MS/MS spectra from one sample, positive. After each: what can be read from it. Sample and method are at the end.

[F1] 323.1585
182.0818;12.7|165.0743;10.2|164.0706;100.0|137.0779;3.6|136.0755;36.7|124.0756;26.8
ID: Fragment formulas: 164.0706 C9H10NO2+, 136.0755 C8H10NO+, 124.0756 C7H10NO+. Composition C16H23N2O5+; not identified further. (p = 0.98). RT 3.7 min.

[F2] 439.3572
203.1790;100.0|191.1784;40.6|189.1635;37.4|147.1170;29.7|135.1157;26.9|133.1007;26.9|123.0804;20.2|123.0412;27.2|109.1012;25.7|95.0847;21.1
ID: Fragments: 203.1790 C15H23+, 191.1784 C14H23+, 189.1635 C14H21+, 147.1170 C11H15+. Composition C30H47O2+; not identified further. Likely class: Prenol lipids. (p = 1.00). RT 8.3 min.

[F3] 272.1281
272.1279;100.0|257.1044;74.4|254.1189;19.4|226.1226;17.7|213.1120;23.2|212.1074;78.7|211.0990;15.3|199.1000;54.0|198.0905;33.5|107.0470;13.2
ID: Main product ions: 226.1226 C15H16NO+, 212.1074 C14H14NO+, 198.0905 C13H12NO+. C16H18NO3+; most likely C16H17NO3 as [M+H]+. No structure assigned. (p = 0.94). RT 5.0 min.

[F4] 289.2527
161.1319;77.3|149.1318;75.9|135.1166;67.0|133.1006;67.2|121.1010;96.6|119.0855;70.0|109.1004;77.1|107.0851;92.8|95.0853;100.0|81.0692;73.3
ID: Fragments: 161.1319 C12H17+, 149.1318 C11H17+, 109.1004 C8H13+, 107.0851 C8H11+, 95.0853 C7H11+, 81.0692 C6H9+. Composition C20H33O+; not identified further. (p = 1.00). RT 7.1 min.

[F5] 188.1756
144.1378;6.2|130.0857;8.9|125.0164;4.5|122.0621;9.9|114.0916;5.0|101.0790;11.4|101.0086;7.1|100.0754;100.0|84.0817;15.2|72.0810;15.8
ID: Fragments: 144.1378 C8H18NO+, 100.0754 C5H10NO+, 72.0810 C4H10N+. C9H22N3O+; most likely C9H21N3O as [M+H]+. No structure assigned. (p = 0.96). RT 0.2 min.
Structure candidates for C9H21N3O [M+H]+, most likely first: 17% N1-Acetylspermidine, CC(=O)NCCCNCCCCN; 6% N8-Acetylspermidine, CC(=O)NCCCCNCCCN; 77% not listed

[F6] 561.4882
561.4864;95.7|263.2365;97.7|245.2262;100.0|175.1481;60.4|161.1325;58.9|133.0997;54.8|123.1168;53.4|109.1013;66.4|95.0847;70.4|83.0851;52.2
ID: Fragment formulas: 263.2365 C18H31O+, 245.2262 C18H29+, 95.0847 C7H11+. Composition C36H65O4+; not identified further. Likely class: Fatty Acyls. (p = 1.00). RT 8.5 min.

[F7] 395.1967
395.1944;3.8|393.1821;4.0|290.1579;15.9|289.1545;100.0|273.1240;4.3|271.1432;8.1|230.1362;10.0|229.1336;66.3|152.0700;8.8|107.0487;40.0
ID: Peaks explained: 289.1545 C16H21N2O3+, 229.1336 C14H17N2O+. C23H27N2O4+; most likely C23H26N2O4 as [M+H]+. No structure assigned. (p = 0.97). RT 5.4 min.

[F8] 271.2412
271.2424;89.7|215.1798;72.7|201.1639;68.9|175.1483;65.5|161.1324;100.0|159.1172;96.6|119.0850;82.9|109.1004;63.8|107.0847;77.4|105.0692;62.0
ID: Peaks explained: 161.1324 C12H17+, 159.1172 C12H15+, 119.0850 C9H11+. Composition C20H31+; not identified further. (p = 1.00). RT 7.1 min.

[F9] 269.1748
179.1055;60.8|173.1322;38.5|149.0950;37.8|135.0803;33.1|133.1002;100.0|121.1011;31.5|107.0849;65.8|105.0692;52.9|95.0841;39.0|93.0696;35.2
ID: Peaks explained: 179.1055 C11H15O2+, 173.1322 C13H17+, 149.0950 C10H13O+, 133.1002 C10H13+, 107.0849 C8H11+, 105.0692 C8H9+. Composition C15H25O4+; not identified further. Likely class: Prenol lipids. (p = 1.00). RT 3.1 min.
Structure candidates for C15H24O4 [M+H]+, most likely first: 6% Deoxydihydro-artemisinin, CC1CCC2C(C)C(O)OC3OC4(C)CCC1C32O4; 4% CC1CCC2C(C)COC3OC4(C)CCC1C32OO4; 90% not listed

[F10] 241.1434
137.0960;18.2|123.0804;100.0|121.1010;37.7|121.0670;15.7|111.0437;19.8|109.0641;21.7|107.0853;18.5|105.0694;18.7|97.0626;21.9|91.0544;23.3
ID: Fragments: 137.0960 C9H13O+, 111.0437 C6H7O2+, 109.0641 C7H9O+, 107.0853 C8H11+, 105.0694 C8H9+, 91.0544 C7H7+. C13H21O4+; most likely C13H20O4 as [M+H]+. No structure assigned. (p = 0.91). RT 11.0 min.
Structure candidates for C13H20O4 [M+H]+, most likely first: 6% Unedone, CC1=CC(=O)CC(C)(C)C12OC2C(O)C(C)O; 4% CC(O)C=CC1(O)C2(C)COC1(C)CC(=O)C2; 90% not listed

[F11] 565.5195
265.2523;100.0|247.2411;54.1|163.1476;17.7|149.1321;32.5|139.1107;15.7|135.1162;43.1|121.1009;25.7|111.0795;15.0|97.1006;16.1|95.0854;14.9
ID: Main product ions: 265.2523 C18H33O+, 247.2411 C18H31+, 149.1321 C11H17+, 135.1162 C10H15+. Composition C36H69O4+; not identified further. Likely class: Fatty Acyls. (p = 1.00). RT 8.9 min.

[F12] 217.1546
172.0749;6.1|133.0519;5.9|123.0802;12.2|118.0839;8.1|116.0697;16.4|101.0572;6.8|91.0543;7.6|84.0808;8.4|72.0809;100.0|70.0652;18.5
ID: Assigned ions: 116.0697 C5H10NO2+, 91.0543 C7H7+, 84.0808 C5H10N+, 72.0809 C4H10N+, 70.0652 C4H8N+. C10H21N2O3+; most likely C10H20N2O3 as [M+H]+. No structure assigned. Likely class: Carboxylic acids and derivatives. (p = 0.95). RT 0.5 min.
Structure candidates for C10H20N2O3 [M+H]+, most likely first: 16% Valylvaline, CC(C)C(N)C(=O)NC(C(=O)O)C(C)C; 84% not listed

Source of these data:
Organism listed for the study: Homo sapiens
Mass spectrometer: maXis
Sample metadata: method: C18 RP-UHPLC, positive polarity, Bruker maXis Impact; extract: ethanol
Project: CIAO C18-LC-MS/MS Positive Polarity
Keywords: fecal, plasma, food
Accession: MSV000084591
